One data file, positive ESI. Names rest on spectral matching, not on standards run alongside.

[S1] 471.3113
107.0863,232[C8H11+] 119.0855,262[C9H11+] 145.1015,345[C11H13+] 147.1165,607[C11H15+] 159.1155,398 173.1323,999[C13H17+] 175.1471,420 185.1327,281[C14H17+] 187.1481,620[C14H19+] 189.1637,409[C14H21+] 201.1650,288[C15H21+] 219.1371,393 231.1368,290 245.1530,310[C16H21O2+]
Annotation: Composition C29H43O5+; not identified further. Eluted at 283 s.

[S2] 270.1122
146.0585,78 159.0668,56 179.0866,91[C14H11+ (C2H5NO3 lost)] 182.0686,64 184.0758,55[C12H10NO+ (C4H6O2 lost)] 196.0757,129[C13H10NO+ (C3H6O2 lost)] 197.0975,78[C14H13O+ (C2H3NO2 lost)] 207.0809,69[C15H11O+ (CH5NO2 lost)] 209.0844,280[C14H11NO+•] 222.0910,60[C15H12NO+ (CH4O2 lost)] 224.1066,584[C15H14NO+ (CH2O2 lost)] 225.1091,110 226.1214,121 270.1125,999[C16H16NO3+ (precursor)]
Annotation: Ion C16H16NO3+, likely [M+H]+ of C16H15NO3; structure open. Eluted at 64 s.

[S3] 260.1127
108.0811,160[C7H10N+] 113.0322,216 122.0974,301[C8H12N+] 145.0741,155 150.0909,999[C9H12NO+] 151.0933,219 152.1078,518[C9H14NO+] 154.0844,307 174.1265,300 176.1453,164 196.0969,689[C10H14NO3+ (CH2O2 + H2O lost)] 200.1273,185 206.0403,190 242.1067,210
Annotation: Composition C11H18NO6+; not identified further. Class: Carboxylic acids and derivatives. Eluted at 25 s.
Chance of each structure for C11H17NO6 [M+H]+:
  CCCCC1C(=O)NC(C(=O)O)C1(O)CC(=O)O: 0.07
  2-[(3R,5S)-4,5-bis(carboxymethyl)piperidin-3-yl]acetic acid, O=C(O)CC1CNCC(CC(=O)O)C1CC(=O)O: 0.04
  not listed: 0.89

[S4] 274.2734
88.0761,38[C4H10NO+] 98.1005,15 106.0881,50 127.0056,15 173.1384,15 181.0867,16 191.0862,15 212.2383,15[C14H30N+ (C2H6O2 lost)] 226.1456,23 230.2509,78 256.2636,214[C16H34NO+ (H2O lost)] 257.2653,66 258.2698,22 274.2736,999[C16H36NO2+ (precursor)]
Annotation: Composition C16H36NO2+; not identified further. Eluted at 312 s.
Chance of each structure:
  Palmitic acid, CCCCCCCCCCCCCCCC(=O)O as [M+NH4]+: 0.28
  Lauryldiethanolamine, CCCCCCCCCCCCN(CCO)CCO as [M+H]+: 0.08
  not listed: 0.64

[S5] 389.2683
133.1013,277[C10H13+] 135.1168,207[C10H15+] 145.1009,192[C11H13+] 147.1161,249 157.1004,219 159.1168,262[C12H15+] 161.1324,195[C12H17+] 171.1158,201 175.1114,234[C12H15O+] 177.1276,208[C12H17O+] 335.2364,368[C24H31O+ (3 H2O lost)] 353.2479,522[C24H33O2+ (2 H2O lost)] 371.2578,366[C24H35O3+ (H2O lost)] 389.2676,999[C24H37O4+ (precursor)]
Annotation: C24H36O4, [M+H]+, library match (level 2). SMILES CC(CCC(=O)O)C1CCC2C3CC(=O)C4CC(=O)CCC4(C)C3CCC12C Could also be CC(CCC(=O)O)C1CCC2C3C(=O)CC4CC(=O)CCC4(C)C3CCC12C. Eluted at 310 s.

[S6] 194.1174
91.0545,138[C7H7+] 106.0658,265[C7H8N+ (C4H8O2 lost)] 107.0739,137[C7H9N+•] 116.0620,155[C9H8+•] 118.0652,147[C8H8N+ (C3H8O2 lost)] 120.0803,873[C8H10N+ (C3H6O2 lost)] 132.0809,556[C9H10N+ (C2H6O2 lost)] 133.0890,703[C9H11N+•] 138.0906,183 148.1119,486[C10H14N+ (CH2O2 lost)] 151.0638,122[C8H9NO2+•] 152.0710,246[C8H10NO2+ (C3H6 lost)] 166.0881,283 194.1174,999[C11H16NO2+ (precursor)]
Annotation: Ion C11H16NO2+, likely [M+H]+ of C11H15NO2; structure open. Eluted at 271 s.

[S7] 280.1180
103.0538,280[C8H7+] 107.0483,225 119.0724,219[C8H9N+•] 120.0817,732[C8H10N+] 130.0655,647[C9H8N+] 132.0826,638 144.0795,294 156.0806,273[C11H10N+] 188.1067,257[C12H14NO+ (C2H4O4 lost)] 192.1021,363[C11H14NO2+ (C3H4O3 lost)] 214.1433,430 217.1341,228 234.1136,999[C13H16NO3+ (CH2O2 lost)] 245.1294,337
Annotation: Composition C14H18NO5+; not identified further. Eluted at 31 s.

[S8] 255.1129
136.0767,218[C8H10NO+] 154.0675,353 167.0741,191[C12H9N+•] 168.0805,233[C12H10N+ (C3H5NO2 lost)] 179.0617,126[C12H7N2+ (C3H8O2 lost)] 181.0757,999[C12H9N2+ (C3H6O2 lost)] 182.0891,294 183.0936,337 184.0952,155 192.1397,247 193.0792,119 209.1075,295[C14H13N2+ (CH2O2 lost)] 211.1238,333[C14H15N2+ (CO2 lost)] 238.1436,357
Annotation: Composition C15H15N2O2+; not identified further. Eluted at 164 s.

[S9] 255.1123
110.0586,254 111.0669,43 138.0534,55 144.0465,52 154.0640,42 156.0817,43[C11H10N+ (C4H5NO2 lost)] 167.0703,72 168.0813,110[C12H10N+ (C3H5NO2 lost)] 170.0967,112[C12H12N+ (C3H3NO2 lost)] 185.1073,999[C12H13N2+ (C3H2O2 lost)] 186.1118,151 209.1055,42 213.1010,315 214.1031,86
Annotation: Composition C15H15N2O2+; not identified further. Eluted at 238 s.

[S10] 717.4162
120.0801,173[C8H10N+] 185.1638,231 209.0935,73[C10H13N2O3+] 213.1590,412 229.1539,999 277.1176,291 315.2068,92[C19H27N2O2+] 340.1856,69 360.2243,209[C15H30N5O5+] 361.2262,58 390.0433,60 461.2735,80 489.2682,222[C20H37N6O8+] 717.4186,83[C36H57N6O9+ (precursor)]
Annotation: Ion C36H57N6O9+, likely [M+H]+ of C36H56N6O9; structure open. Eluted at 239 s.

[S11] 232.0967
110.0609,327[C6H8NO+] 121.0286,764[C7H5O2+] 122.0329,86 131.0881,74 138.0547,999[C7H8NO2+ (C6H6O lost)] 139.0591,73 144.0579,102[C10H8O+•] 145.0640,126 152.0618,80 153.0684,135 157.0653,107[C11H9O+ (C2H5NO2 lost)] 169.0648,76[C12H9O+ (CH5NO2 lost)] 187.0761,230[C12H11O2+ (CH3NO lost)] 215.0696,290
Annotation: Composition C13H14NO3+; not identified further. Eluted at 175 s.

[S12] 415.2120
105.0697,64[C8H9+] 107.0884,207 119.0856,999[C9H11+] 120.0924,109 121.1047,46 135.0794,68 161.1328,64[C12H17+] 173.1304,41 201.1641,56[C15H21+] 213.1610,43 223.0997,60 239.1806,43[C18H23+] 359.1953,41 377.1991,66
Annotation: Composition C24H31O6+; not identified further. Eluted at 344 s.
Chance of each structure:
  Gelomulide O, CC(=O)OC1CC(OC(C)=O)C2(C)C(CCC34OC3C3=C(C)C(=O)OC3CC42)C1(C)C as [M+H-H2O]+: 0.21
  Dimethyldibenzylidene sorbitol, Cc1ccc(C2OC3COC(c4ccc(C)c(C)c4)OC3C(C(O)CO)O2)cc1C as [M+H]+: 0.19
  CCc1ccc(C2OC3COC(c4ccc(CC)cc4)OC3C(C(O)CO)O2)cc1 as [M+H]+: 0.09
  not listed: 0.51

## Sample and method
Organism or sample type: Mus musculus
Acquired on: impact
Material: caecum tissue
Method: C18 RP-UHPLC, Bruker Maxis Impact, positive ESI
Health: healthy
Extract: methanol-water (1:1)
Data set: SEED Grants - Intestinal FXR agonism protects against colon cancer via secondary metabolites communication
Keywords: SEED Grants, Mouse, GNPS, Metabolomics
MassIVE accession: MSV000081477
